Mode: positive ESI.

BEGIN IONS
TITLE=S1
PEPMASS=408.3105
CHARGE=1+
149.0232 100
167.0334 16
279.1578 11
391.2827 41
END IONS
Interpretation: C24H42NO4+; most likely C24H38O4 as [M+NH4]+. No structure assigned. Class: Benzene and substituted derivatives. RT = 4.1 min.
Chance of each structure for C24H38O4 [M+NH4]+: Bis(2-ethylhexyl) terephthalate, CCCCC(CC)COC(=O)c1ccc(C(=O)OCC(CC)CCCC)cc1 (0.30); bis(2-ethylhexyl) benzene-1,3-dicarboxylate, CCCCC(CC)COC(=O)c1cccc(C(=O)OCC(CC)CCCC)c1 (0.05); none of these (0.65)
Peak formulas, by exact mass: 149.0232 C8H5O3+; 167.0334 C8H7O4+; 279.1578 C16H23O4+; 391.2827 C24H39O4+ (loss of NH3)

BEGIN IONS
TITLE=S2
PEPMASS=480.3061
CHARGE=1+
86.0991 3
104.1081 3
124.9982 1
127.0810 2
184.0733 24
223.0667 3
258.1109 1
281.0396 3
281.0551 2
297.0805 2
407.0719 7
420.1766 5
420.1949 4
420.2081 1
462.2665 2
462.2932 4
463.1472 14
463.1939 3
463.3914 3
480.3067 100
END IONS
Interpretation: Lipid: LPC 15:1 (C23H46NO7P, [M+H]+). The chain is known only by its carbons and double bonds. RT = 1.1 min.
Peak formulas, by exact mass: 104.1081 C5H14NO+; 184.0733 C5H15NO4P+; 480.3067 C23H47NO7P+ (precursor)

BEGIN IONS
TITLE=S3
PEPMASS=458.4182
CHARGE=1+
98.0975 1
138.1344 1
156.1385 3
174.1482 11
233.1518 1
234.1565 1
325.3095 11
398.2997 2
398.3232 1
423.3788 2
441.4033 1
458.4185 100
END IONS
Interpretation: C27H56NO4+; most likely C27H55NO4 as [M+H]+. No structure assigned. RT = 5.1 min.
Chance of each structure for C27H55NO4 [M+H]+: CCCCCCCCCCCCCCCCCC(=O)OC(C)CN(CC(C)O)CC(C)O (in silico) (0.10); none of these (0.90)
Peak formulas, by exact mass: 98.0975 C6H12N+; 156.1385 C9H18NO+; 174.1482 C9H20NO2+; 325.3095 C21H41O2+; 458.4185 C27H56NO4+ (precursor)

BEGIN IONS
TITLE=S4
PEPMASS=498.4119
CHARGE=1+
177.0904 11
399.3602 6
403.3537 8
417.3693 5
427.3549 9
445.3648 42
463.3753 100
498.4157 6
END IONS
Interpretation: C29H56NO5+; most likely C29H52O5 as [M+NH4]+. No structure assigned. RT = 3.5 min.
Peak formulas, by exact mass: 177.0904 C11H13O2+; 399.3602 C28H47O+ (loss of CH9NO4); 427.3549 C29H47O2+ (loss of H9NO3); 445.3648 C29H49O3+ (loss of 2 H2O + NH3); 463.3753 C29H51O4+ (loss of H2O + NH3); 498.4157 C29H56NO5+ (precursor)

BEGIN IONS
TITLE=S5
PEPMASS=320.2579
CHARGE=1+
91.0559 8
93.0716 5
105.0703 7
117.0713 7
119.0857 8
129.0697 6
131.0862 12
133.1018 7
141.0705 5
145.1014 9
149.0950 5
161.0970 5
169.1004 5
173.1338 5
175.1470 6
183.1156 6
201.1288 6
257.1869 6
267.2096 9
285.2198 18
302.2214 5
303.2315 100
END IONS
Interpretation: Composition C20H34NO2+; not identified further. RT = 0.8 min.
Peak formulas, by exact mass: 105.0703 C8H9+; 119.0857 C9H11+; 129.0697 C10H9+; 131.0862 C10H11+; 133.1018 C10H13+; 141.0705 C11H9+; 145.1014 C11H13+; 149.0950 C10H13O+; 161.0970 C11H13O+; 169.1004 C13H13+; 173.1338 C13H17+; 175.1470 C13H19+; 267.2096 C20H27+ (loss of 2 H2O + NH3); 285.2198 C20H29O+ (loss of H2O + NH3); 303.2315 C20H31O2+ (loss of NH3)

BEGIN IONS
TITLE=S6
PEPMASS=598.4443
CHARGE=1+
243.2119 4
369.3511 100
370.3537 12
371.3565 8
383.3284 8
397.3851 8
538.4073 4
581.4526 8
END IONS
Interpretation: Composition C37H60NO5+; not identified further. Class: Steroids and steroid derivatives. RT = 6.1 min.
Peak formulas, by exact mass: 243.2119 C18H27+; 369.3511 C27H45+; 383.3284 C27H43O+; 397.3851 C29H49+

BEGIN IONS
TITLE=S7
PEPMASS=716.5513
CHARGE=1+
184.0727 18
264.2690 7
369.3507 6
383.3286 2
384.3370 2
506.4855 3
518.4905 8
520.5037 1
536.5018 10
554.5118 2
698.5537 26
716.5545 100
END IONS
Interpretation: ether phosphatidylcholine; PC O-32:2; C40H78NO7P; [M+H]+. Sum composition; the individual chains are not resolved. RT = 6.0 min.
Peak formulas, by exact mass: 184.0727 C5H15NO4P+; 264.2690 C18H34N+; 369.3507 C27H45+; 383.3286 C27H43O+; 518.4905 C34H64NO2+; 536.5018 C34H66NO3+; 554.5118 C34H68NO4+; 698.5537 C40H77NO6P+ (loss of H2O); 716.5545 C40H79NO7P+ (precursor)

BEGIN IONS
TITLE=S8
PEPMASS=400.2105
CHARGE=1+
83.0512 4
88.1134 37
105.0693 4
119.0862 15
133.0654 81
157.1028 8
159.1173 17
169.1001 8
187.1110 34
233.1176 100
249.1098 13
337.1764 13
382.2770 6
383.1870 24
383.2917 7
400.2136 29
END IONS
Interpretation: C23H30NO5+; most likely C23H26O5 as [M+NH4]+. No structure assigned. RT = 1.1 min.
Peak formulas, by exact mass: 105.0693 C8H9+; 119.0862 C9H11+; 133.0654 C9H9O+; 159.1173 C12H15+; 169.1001 C13H13+; 187.1110 C13H15O+; 233.1176 C14H17O3+; 383.1870 C23H27O5+ (loss of NH3); 400.2136 C23H30NO5+ (precursor)

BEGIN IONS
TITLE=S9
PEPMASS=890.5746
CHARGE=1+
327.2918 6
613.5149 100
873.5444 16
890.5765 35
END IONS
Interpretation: C46H85NO13P+; most likely C46H81O13P as [M+NH4]+. No structure assigned. Class: Glycerophospholipids. RT = 5.6 min.
Peak formulas, by exact mass: 873.5444 C46H82O13P+ (loss of NH3); 890.5765 C46H85NO13P+ (precursor)

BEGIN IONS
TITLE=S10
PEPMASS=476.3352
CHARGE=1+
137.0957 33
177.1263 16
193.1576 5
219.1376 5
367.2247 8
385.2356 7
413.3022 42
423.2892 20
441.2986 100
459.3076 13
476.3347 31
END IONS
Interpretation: Composition C28H46NO5+; not identified further. RT = 3.2 min.
Peak formulas, by exact mass: 137.0957 C9H13O+; 177.1263 C12H17O+; 193.1576 C13H21O+; 219.1376 C14H19O2+; 413.3022 C27H41O3+ (loss of CH5NO2); 423.2892 C28H39O3+ (loss of 2 H2O + NH3); 441.2986 C28H41O4+ (loss of H2O + NH3); 459.3076 C28H43O5+ (loss of NH3); 476.3347 C28H46NO5+ (precursor)

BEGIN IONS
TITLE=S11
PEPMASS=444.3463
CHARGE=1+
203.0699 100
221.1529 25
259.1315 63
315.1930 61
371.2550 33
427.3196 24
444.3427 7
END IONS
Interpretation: C28H46NO3+; most likely C28H42O3 as [M+NH4]+. No structure assigned. RT = 3.9 min.
Chance of each structure for C28H42O3 [M+NH4]+: CC(C)(C)c1cc(Oc2cc(C(C)(C)C)cc(C(C)(C)C)c2O)c(O)c(C(C)(C)C)c1 (0.25); CC(C)(C)c1cc(Oc2cc(C(C)(C)C)c(O)c(C(C)(C)C)c2)cc(C(C)(C)C)c1O (0.21); CC(C)(C)c1cc(Oc2cc(C(C)(C)C)c(O)cc2C(C)(C)C)c(C(C)(C)C)cc1O (0.06); CC(C)(C)c1cc(O)cc(C(C)(C)C)c1Oc1c(C(C)(C)C)cc(O)cc1C(C)(C)C (0.05); CC(C)(C)c1c(O)ccc(Oc2ccc(O)c(C(C)(C)C)c2C(C)(C)C)c1C(C)(C)C (0.03); none of these (0.40)
Peak formulas, by exact mass: 203.0699 C12H11O3+; 221.1529 C14H21O2+; 259.1315 C16H19O3+; 427.3196 C28H43O3+ (loss of NH3); 444.3427 C28H46NO3+ (precursor)

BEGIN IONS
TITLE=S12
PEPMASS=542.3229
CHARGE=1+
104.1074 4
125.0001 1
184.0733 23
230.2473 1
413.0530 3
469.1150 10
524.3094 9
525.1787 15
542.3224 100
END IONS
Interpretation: LPC 20:5, C28H48NO7P, [M+H]+; lysophosphatidylcholine by its class-specific fragments. Double-bond position and branching are not determined. RT = 1.0 min.
Peak formulas, by exact mass: 104.1074 C5H14NO+; 125.0001 C2H6O4P+; 184.0733 C5H15NO4P+; 230.2473 C14H32NO+; 542.3224 C28H49NO7P+ (precursor)

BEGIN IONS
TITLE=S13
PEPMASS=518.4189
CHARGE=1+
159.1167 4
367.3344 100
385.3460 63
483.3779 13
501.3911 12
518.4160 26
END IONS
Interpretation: Composition C32H56NO4+; not identified further. Class: Steroids and steroid derivatives. RT = 5.3 min.
Peak formulas, by exact mass: 159.1167 C12H15+; 367.3344 C27H43+; 385.3460 C27H45O+; 501.3911 C32H53O4+ (loss of NH3); 518.4160 C32H56NO4+ (precursor)

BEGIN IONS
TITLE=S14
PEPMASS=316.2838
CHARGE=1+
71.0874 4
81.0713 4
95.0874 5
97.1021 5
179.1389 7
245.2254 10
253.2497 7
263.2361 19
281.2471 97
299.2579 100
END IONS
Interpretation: C18H38NO3+; most likely C18H34O3 as [M+NH4]+. No structure assigned. Class: Fatty Acyls. RT = 1.1 min.
Chance of each structure for C18H34O3 [M+NH4]+: 10-Oxooctadecanoic acid, CCCCCCCCC(=O)CCCCCCCCC(=O)O (0.19); FA 18:1+1O, CCCCCCCCC1OC1CCCCCCCC(=O)O (0.13); 9-Oxooctadecanoic acid, CCCCCCCCCC(=O)CCCCCCCC(=O)O (0.10); 8-oxo-octadecanoic acid, CCCCCCCCCCC(=O)CCCCCCC(=O)O (0.03); 12-Oxooctadecanoic acid, CCCCCCC(=O)CCCCCCCCCCC(=O)O (0.03); none of these (0.52)
Peak formulas, by exact mass: 97.1021 C7H13+; 245.2254 C18H29+ (loss of H9NO3); 263.2361 C18H31O+ (loss of 2 H2O + NH3); 281.2471 C18H33O2+ (loss of H2O + NH3); 299.2579 C18H35O3+ (loss of NH3)

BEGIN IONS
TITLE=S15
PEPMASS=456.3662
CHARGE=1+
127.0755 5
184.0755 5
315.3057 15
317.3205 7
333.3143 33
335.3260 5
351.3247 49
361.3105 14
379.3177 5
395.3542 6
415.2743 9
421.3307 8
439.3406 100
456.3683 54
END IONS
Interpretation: C26H50NO5+; most likely C26H46O5 as [M+NH4]+. No structure assigned. RT = 4.1 min.
Chance of each structure for C26H46O5 [M+NH4]+: CCCCCCCCCCCCCCCCCC=C1CC(CO)(COC(C)=O)OC1=O (0.46); none of these (0.54)
Peak formulas, by exact mass: 127.0755 C7H11O2+; 315.3057 C23H39+; 317.3205 C23H41+; 333.3143 C23H41O+; 351.3247 C23H43O2+; 361.3105 C24H41O2+ (loss of C2H9NO3); 395.3542 C25H47O3+ (loss of CH3NO2); 421.3307 C26H45O4+ (loss of H2O + NH3); 439.3406 C26H47O5+ (loss of NH3); 456.3683 C26H50NO5+ (precursor)

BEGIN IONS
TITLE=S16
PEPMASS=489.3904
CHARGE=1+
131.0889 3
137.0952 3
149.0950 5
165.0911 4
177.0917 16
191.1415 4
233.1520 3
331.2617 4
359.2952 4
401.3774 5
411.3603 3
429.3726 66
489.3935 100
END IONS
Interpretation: Composition C31H53O4+; not identified further. RT = 6.0 min.
Peak formulas, by exact mass: 137.0952 C9H13O+; 149.0950 C10H13O+; 165.0911 C10H13O2+; 177.0917 C11H13O2+; 233.1520 C15H21O2+; 331.2617 C22H35O2+; 359.2952 C24H39O2+; 401.3774 C28H49O+ (loss of C3H4O3); 411.3603 C29H47O+ (loss of C2H6O3); 429.3726 C29H49O2+ (loss of C2H4O2); 489.3935 C31H53O4+ (precursor)

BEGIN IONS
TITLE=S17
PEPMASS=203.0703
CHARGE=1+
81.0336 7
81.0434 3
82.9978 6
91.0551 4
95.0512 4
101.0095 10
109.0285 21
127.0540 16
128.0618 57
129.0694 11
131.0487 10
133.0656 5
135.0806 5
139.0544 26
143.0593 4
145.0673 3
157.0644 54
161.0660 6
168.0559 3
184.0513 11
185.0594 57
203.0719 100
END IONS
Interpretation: Composition C12H11O3+; not identified further. RT = 4.0 min.
Peak formulas, by exact mass: 81.0336 C5H5O+; 91.0551 C7H7+; 109.0285 C6H5O2+ (loss of C6H6O); 127.0540 C10H7+ (loss of C2H4O3); 128.0618 C10H8+•; 129.0694 C10H9+ (loss of C2H2O3); 131.0487 C9H7O+ (loss of C3H4O2); 133.0656 C9H9O+ (loss of C3H2O2); 139.0544 C11H7+ (loss of CH2O2 + H2O); 157.0644 C11H9O+ (loss of CH2O2); 184.0513 C12H8O2+•; 185.0594 C12H9O2+ (loss of H2O); 203.0719 C12H11O3+ (precursor)

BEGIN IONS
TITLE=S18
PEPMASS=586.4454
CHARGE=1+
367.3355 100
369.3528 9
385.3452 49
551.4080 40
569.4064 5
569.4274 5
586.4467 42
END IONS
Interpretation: C36H60NO5+; most likely C36H56O5 as [M+NH4]+. No structure assigned. Class: Steroids and steroid derivatives. RT = 5.2 min.
Peak formulas, by exact mass: 367.3355 C27H43+; 369.3528 C27H45+; 385.3452 C27H45O+; 551.4080 C36H55O4+ (loss of H2O + NH3); 586.4467 C36H60NO5+ (precursor)

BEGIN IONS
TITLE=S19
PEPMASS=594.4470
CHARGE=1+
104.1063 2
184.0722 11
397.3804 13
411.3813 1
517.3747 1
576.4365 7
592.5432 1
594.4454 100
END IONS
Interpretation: Lipid: LPC 23:0 (C31H64NO7P, [M+H]+). RT = 4.7 min.
Peak formulas, by exact mass: 104.1063 C5H14NO+; 184.0722 C5H15NO4P+; 397.3804 C29H49+; 411.3813 C26H51O3+; 576.4365 C31H63NO6P+ (loss of H2O); 594.4454 C31H65NO7P+ (precursor)

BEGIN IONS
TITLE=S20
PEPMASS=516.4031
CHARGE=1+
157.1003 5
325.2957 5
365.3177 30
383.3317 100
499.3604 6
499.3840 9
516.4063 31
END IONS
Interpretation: Composition C32H54NO4+; not identified further. RT = 4.7 min.
Peak formulas, by exact mass: 157.1003 C12H13+; 365.3177 C27H41+; 383.3317 C27H43O+; 516.4063 C32H54NO4+ (precursor)

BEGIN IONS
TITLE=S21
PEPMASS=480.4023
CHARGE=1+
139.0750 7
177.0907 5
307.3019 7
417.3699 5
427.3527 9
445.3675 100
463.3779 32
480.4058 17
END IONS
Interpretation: Composition C27H55NNaO4+; not identified further. Class: Fatty Acyls. This ion alone may not settle the call. RT = 5.1 min.
Peak formulas, by exact mass: 139.0750 C8H11O2+; 307.3019 C21H39O+; 417.3699 C26H50NaO2+ (loss of CH5NO2); 463.3779 C27H52NaO4+ (loss of NH3); 480.4058 C27H55NNaO4+ (precursor)

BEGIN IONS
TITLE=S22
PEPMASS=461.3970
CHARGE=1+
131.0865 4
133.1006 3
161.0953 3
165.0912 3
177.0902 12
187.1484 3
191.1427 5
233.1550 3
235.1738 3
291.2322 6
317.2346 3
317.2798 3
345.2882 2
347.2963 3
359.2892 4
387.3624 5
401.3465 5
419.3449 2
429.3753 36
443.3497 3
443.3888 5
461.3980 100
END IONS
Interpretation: Best ion formula, uncertain: C30H53O3+. RT = 5.2 min.
Chance of each structure for C30H52O3 [M+H]+: Schleicherastatin 1, CCC(CC(O)C(C)C1CCC2C3C(OC)C=C4CC(O)CCC4(C)C3CCC12C)C(C)C (0.22); COC1Cc2c(C)c(O)c(C)c(C)c2OC1(C)CCCC(C)CCCC(C)CCCC(C)C (0.07); COCc1c(C)c(C)c(O)c2c1OC(C)(CCCC(C)CCCC(C)CCCC(C)C)CC2 (0.07); COC1(OC)CCC2(C)C(C1)C(=O)CC1C2CCC2(C)C(C(C)CCC(C)C(C)C)CCC12 (0.05); none of these (0.59)
Peak formulas, by exact mass: 131.0865 C10H11+; 133.1006 C10H13+; 161.0953 C11H13O+; 165.0912 C10H13O2+; 177.0902 C11H13O2+; 187.1484 C14H19+; 191.1427 C13H19O+; 233.1550 C15H21O2+; 291.2322 C19H31O2+; 347.2963 C23H39O2+; 387.3624 C27H47O+ (loss of C3H6O2); 429.3753 C29H49O2+ (loss of CH4O); 443.3888 C30H51O2+ (loss of H2O); 461.3980 C30H53O3+ (precursor)

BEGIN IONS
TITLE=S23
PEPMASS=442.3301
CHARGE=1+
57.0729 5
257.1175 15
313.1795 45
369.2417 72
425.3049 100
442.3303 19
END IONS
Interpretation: Composition C28H44NO3+; not identified further. RT = 5.1 min.
Peak formulas, by exact mass: 257.1175 C16H17O3+; 313.1795 C20H25O3+; 369.2417 C24H33O3+ (loss of C4H11N); 425.3049 C28H41O3+ (loss of NH3); 442.3303 C28H44NO3+ (precursor)

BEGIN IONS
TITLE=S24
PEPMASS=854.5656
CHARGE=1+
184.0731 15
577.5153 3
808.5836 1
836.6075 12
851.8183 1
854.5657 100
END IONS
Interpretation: Level 3: PC 42:10 | C50H80NO8P | [M+H]+. Only the total of carbons and double bonds is known. RT = 5.7 min.
Peak formulas, by exact mass: 184.0731 C5H15NO4P+; 854.5657 C50H81NO8P+ (precursor)

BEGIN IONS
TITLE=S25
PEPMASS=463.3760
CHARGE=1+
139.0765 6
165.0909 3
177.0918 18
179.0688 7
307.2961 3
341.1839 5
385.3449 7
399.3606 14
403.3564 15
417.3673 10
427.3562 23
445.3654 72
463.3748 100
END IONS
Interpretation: Composition C29H51O4+; not identified further. RT = 5.1 min.
Peak formulas, by exact mass: 139.0765 C8H11O2+; 165.0909 C10H13O2+; 177.0918 C11H13O2+; 385.3449 C27H45O+ (loss of C2H6O3); 399.3606 C28H47O+ (loss of CH2O2 + H2O); 403.3564 C27H47O2+ (loss of C2H4O2); 427.3562 C29H47O2+ (loss of 2 H2O); 445.3654 C29H49O3+ (loss of H2O); 463.3748 C29H51O4+ (precursor)

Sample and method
Organism: Rattus norvegicus
Study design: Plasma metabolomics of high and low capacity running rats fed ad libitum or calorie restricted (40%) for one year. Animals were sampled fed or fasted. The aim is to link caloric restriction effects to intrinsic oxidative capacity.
Treatment: ad libitum feeding
Feeding state: Fast
Material: plasma
Method: reversed phase LC-QTOF
Time: 52 weeks of diet
Genotype: low capacity runner
Dataset: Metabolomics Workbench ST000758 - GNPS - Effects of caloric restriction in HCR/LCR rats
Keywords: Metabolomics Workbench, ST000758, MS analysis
